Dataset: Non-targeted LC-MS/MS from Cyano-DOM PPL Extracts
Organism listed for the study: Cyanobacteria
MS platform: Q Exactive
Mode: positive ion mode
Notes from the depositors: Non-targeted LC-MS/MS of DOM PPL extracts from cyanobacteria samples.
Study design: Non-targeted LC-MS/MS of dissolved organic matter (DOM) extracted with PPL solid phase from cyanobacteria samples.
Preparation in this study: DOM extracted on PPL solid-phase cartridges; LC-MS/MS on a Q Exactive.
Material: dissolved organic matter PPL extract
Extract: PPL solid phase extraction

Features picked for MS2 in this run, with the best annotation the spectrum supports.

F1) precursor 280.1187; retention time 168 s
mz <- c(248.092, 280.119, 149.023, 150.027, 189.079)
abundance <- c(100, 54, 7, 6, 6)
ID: Ion formula C14H18NO5+; adduct and structure open. (p = 1.00).
Annotated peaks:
  280.119: precursor
  248.092: C13H14NO4+ (loss of CH4O)
  149.023: C8H5O3+

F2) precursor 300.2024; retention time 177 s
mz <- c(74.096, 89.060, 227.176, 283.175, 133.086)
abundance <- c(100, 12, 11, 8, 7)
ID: Ion formula C12H30NO7+; adduct and structure open. Likely class: Organooxygen compounds. (p = 1.00).
Annotated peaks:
  283.175: C12H27O7+ (loss of NH3)
  133.086: C6H13O3+
  89.060: C4H9O2+

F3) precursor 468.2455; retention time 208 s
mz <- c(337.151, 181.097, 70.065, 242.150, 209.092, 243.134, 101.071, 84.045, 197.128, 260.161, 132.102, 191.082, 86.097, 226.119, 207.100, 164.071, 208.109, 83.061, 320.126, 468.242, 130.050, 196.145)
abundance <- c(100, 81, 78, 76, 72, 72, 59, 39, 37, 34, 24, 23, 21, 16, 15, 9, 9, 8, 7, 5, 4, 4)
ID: C21H34N5O7+; most likely C21H33N5O7 as [M+H]+. No structure assigned. (p = 0.94).
Annotated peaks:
  468.242: precursor
  337.151: C15H21N4O5+
  260.161: C11H22N3O4+
  243.134: C11H19N2O4+
  242.150: C11H20N3O3+
  226.119: C10H16N3O3+
  209.092: C10H13N2O3+
  208.109: C10H14N3O2+
  207.100: C10H13N3O2+•
  197.128: C10H17N2O2+
  196.145: C10H18N3O+
  191.082: C10H11N2O2+
  181.097: C9H13N2O2+
  164.071: C9H10NO2+
  132.102: C6H14NO2+
  130.050: C5H8NO3+
  101.071: C4H9N2O+
  86.097: C5H12N+
  84.045: C4H6NO+
  83.061: C4H7N2+
  70.065: C4H8N+

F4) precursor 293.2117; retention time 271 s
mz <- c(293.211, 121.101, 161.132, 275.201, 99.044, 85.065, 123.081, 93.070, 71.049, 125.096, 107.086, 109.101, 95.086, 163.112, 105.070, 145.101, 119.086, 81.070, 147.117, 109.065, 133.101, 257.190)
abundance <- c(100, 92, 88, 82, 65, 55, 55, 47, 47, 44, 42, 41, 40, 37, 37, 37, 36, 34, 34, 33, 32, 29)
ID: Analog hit: 1-methyl-4-(6-methylhept-5-en-2-yl)-2,3-dioxabicyclo[2.2.2]oct-5-ene | CC(C)=CCCC(C)C12C=CC(C)(CC1)OO2 | [M+H]+ | delta +56.0262 | +C3H4O. (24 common, 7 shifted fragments) Likely C18H28O3, observed as [M+H]+. The formula is firmer than the structure.
Annotated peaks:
  293.211: precursor
  275.201: C18H27O2+ (loss of H2O)
  257.190: C18H25O+ (loss of 2 H2O)
  163.112: C11H15O+
  161.132: C12H17+
  147.117: C11H15+
  145.101: C11H13+
  133.101: C10H13+
  125.096: C8H13O+
  123.081: C8H11O+
  121.101: C9H13+
  119.086: C9H11+
  109.101: C8H13+
  107.086: C8H11+
  105.070: C8H9+
  95.086: C7H11+
  93.070: C7H9+
  85.065: C5H9O+
  81.070: C6H9+
  71.049: C4H7O+

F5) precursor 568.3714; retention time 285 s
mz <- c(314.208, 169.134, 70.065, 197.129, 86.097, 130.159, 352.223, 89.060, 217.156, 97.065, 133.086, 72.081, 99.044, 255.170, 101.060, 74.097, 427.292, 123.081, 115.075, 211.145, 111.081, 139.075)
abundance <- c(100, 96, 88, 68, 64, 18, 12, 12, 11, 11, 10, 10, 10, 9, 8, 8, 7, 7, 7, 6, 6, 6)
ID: C28H50N5O7+; most likely C28H49N5O7 as [M+H]+. No structure assigned. Likely class: Polypeptides. (p = 0.99).
Annotated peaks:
  427.292: C21H39N4O5+
  352.223: C18H30N3O4+
  314.208: C15H28N3O4+
  255.170: C13H23N2O3+
  217.156: C10H21N2O3+
  211.145: C11H19N2O2+
  197.129: C10H17N2O2+
  169.134: C9H17N2O+
  139.075: C8H11O2+
  130.159: C8H20N+
  123.081: C8H11O+
  115.075: C6H11O2+
  111.081: C7H11O+
  101.060: C5H9O2+
  99.044: C5H7O2+
  97.065: C6H9O+
  86.097: C5H12N+
  74.097: C4H12N+
  72.081: C4H10N+
  70.065: C4H8N+

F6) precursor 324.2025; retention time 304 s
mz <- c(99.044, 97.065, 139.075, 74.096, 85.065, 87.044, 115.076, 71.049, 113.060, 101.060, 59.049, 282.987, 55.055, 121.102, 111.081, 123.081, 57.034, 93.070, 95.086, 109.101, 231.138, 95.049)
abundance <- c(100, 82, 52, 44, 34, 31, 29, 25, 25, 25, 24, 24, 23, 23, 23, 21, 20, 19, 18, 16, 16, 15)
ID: Ion formula C14H30NO7+; adduct and structure open. (p = 0.91).
Annotated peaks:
  139.075: C8H11O2+
  123.081: C8H11O+
  121.102: C9H13+
  115.076: C6H11O2+
  113.060: C6H9O2+
  111.081: C7H11O+
  109.101: C8H13+
  101.060: C5H9O2+
  99.044: C5H7O2+
  97.065: C6H9O+
  95.086: C7H11+
  95.049: C6H7O+
  93.070: C7H9+
  87.044: C4H7O2+
  85.065: C5H9O+
  71.049: C4H7O+
  59.049: C3H7O+
  57.034: C3H5O+
  55.055: C4H7+

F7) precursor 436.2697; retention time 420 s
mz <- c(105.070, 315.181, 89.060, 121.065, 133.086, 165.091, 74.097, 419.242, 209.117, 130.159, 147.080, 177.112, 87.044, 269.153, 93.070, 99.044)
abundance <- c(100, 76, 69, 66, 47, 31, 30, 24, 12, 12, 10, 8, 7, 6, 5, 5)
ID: Ion formula C24H38NO6+; adduct and structure open. (p = 0.99).
Annotated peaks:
  419.242: C24H35O6+ (loss of NH3)
  315.181: C16H27O6+
  209.117: C12H17O3+
  165.091: C10H13O2+
  147.080: C10H11O+
  121.065: C8H9O+
  105.070: C8H9+
  99.044: C5H7O2+
  93.070: C7H9+
  87.044: C4H7O2+

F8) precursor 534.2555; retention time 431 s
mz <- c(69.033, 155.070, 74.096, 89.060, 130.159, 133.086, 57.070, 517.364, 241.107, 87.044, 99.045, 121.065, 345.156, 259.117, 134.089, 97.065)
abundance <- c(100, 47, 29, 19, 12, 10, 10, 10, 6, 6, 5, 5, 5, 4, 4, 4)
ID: Ion formula C24H40NO12+; adduct and structure open. (p = 0.90).
Annotated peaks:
  345.156: C16H25O8+
  259.117: C12H19O6+
  241.107: C12H17O5+
  155.070: C8H11O3+
  133.086: C6H13O3+
  121.065: C8H9O+
  99.045: C5H7O2+
  97.065: C6H9O+
  89.060: C4H9O2+
  87.044: C4H7O2+
  69.033: C4H5O+
  57.070: C4H9+
